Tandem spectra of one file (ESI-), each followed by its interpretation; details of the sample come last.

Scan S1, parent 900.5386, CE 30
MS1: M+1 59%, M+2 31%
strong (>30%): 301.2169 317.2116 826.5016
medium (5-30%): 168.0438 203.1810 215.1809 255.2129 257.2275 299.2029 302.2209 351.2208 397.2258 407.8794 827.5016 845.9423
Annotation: Lipid PC 40:10;O (C48H76NO9P, [M+CH3COO]-); chains and positions are not fixed. (p = 0.92). Observed at 250 s.
Fragment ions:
  168.0438 C4H11NO4P-
  203.1810 C15H23-
  215.1809 C16H23-
  257.2275 C19H29-
  301.2169 C20H29O2-
  317.2116 C20H29O3-
  826.5016 C47H73NO9P- (loss of C3H6O2)

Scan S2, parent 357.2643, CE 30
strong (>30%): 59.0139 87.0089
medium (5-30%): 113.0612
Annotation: The ion is C20H37O5-. (p = 0.99). Observed at 227 s.
Fragment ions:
  59.0139 C2H3O2-
  87.0089 C3H3O3-
  113.0612 C6H9O2-

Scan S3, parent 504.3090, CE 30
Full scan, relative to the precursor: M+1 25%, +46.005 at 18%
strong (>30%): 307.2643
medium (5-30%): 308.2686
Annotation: C25H47NO7P-; most likely C25H48NO7P as [M-H]-. No structure assigned. (p = 0.99). Observed at 208 s.
Fragment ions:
  307.2643 C20H35O2-

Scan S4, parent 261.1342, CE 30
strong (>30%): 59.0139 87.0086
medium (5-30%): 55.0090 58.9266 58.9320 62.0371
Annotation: The ion is C12H21O6-. (p = 0.92). Observed at 294 s.
Fragment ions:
  59.0139 C2H3O2-
  87.0086 C3H3O3-

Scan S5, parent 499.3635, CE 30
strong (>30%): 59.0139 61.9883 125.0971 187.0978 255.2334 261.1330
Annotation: The ion is C28H51O7-. Class: Glycerolipids. (p = 1.00). Observed at 278 s.
Fragment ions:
  59.0139 C2H3O2-
  125.0971 C8H13O-
  187.0978 C9H15O4-
  255.2334 C16H31O2-

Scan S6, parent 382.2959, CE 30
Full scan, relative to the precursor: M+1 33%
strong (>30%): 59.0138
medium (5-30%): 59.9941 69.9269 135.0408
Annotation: The ion is C22H40NO4-. (p = 0.99). Observed at 208 s.
Fragment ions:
  59.0138 C2H3O2-

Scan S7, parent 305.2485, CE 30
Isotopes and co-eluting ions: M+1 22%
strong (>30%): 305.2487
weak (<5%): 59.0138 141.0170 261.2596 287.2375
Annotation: The ion is C20H33O2-. May be an in-source fragment. (p = 1.00). Observed at 266 s.
Fragment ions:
  59.0138 C2H3O2-
  261.2596 C19H33- (loss of CO2)
  287.2375 C20H31O- (loss of H2O)
  305.2487 C20H33O2- (precursor)

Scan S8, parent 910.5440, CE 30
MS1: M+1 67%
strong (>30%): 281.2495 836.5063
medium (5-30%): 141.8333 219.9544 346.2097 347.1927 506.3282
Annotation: No annotation. Observed at 285 s.

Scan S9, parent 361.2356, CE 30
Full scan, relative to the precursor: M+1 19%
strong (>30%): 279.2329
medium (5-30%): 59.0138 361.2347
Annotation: No confident match or formula. Observed at 253 s.

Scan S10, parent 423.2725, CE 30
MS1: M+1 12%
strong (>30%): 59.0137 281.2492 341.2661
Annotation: The ion is C22H40NaO6-. Another ion of the same compound would help confirm this. (p = 0.97). Observed at 229 s.
Fragment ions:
  59.0137 C2H3O2-
  281.2492 C18H33O2-

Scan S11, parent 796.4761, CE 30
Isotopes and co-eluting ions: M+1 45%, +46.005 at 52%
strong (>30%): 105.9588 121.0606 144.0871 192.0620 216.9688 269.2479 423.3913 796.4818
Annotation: Unassigned. Observed at 267 s.

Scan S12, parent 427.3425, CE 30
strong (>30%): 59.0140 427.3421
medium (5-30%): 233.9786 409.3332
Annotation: The ion is C25H47O5-. (p = 0.90). Observed at 222 s.
Fragment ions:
  59.0140 C2H3O2-
  409.3332 C25H45O4- (loss of H2O)
  427.3421 C25H47O5- (precursor)

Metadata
Source: Caenorhabditis elegans
Acquired on: Thermo Orbitrap ID-X Tribrid
This injection: material: whole worms (day 1 adults); medium: NGM plates with OP50, 51 mM NaCl; time: day 1 adult; genotype: wild type; method: negative mode lipidomics, C18; sample source: C.Elegans tissue
Study: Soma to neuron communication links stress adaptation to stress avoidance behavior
